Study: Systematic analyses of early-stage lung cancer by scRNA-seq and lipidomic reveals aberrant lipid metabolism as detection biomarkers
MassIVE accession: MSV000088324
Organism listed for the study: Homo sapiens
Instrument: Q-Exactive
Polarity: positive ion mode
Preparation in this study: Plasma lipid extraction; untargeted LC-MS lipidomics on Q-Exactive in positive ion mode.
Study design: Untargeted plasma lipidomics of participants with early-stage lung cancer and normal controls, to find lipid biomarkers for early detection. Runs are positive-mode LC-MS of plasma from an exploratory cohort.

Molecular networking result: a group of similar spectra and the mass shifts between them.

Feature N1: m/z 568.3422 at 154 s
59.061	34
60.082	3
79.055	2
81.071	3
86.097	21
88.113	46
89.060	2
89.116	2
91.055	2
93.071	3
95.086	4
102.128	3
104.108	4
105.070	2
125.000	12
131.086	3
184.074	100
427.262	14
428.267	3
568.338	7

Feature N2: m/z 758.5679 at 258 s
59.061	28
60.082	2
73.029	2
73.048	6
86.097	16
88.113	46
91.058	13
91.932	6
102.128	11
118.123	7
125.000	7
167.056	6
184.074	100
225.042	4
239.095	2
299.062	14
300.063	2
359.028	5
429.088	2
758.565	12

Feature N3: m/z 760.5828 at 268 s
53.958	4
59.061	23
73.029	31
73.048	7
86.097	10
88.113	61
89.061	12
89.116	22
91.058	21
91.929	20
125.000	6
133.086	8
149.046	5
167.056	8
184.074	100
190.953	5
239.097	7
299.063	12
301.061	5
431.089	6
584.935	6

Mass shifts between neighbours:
N2 = N1 +C12H30O (190.226)
N3 = N2 +H2 (2.015)

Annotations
N1: Fragments are those of a lysophosphatidylcholine. Mass fits LPC 22:6, C30H50NO7P, as [M+H]+.
N2: PC 34:2, C42H80NO8P, [M+H]+; phosphatidylcholine by its class-specific fragments.
N3: Fragments: 88.113 C5H14N+, 86.097 C5H12N+, 73.029 C3H5O2+. Lipid: PC 34:1 (C42H82NO8P, [M+H]+).
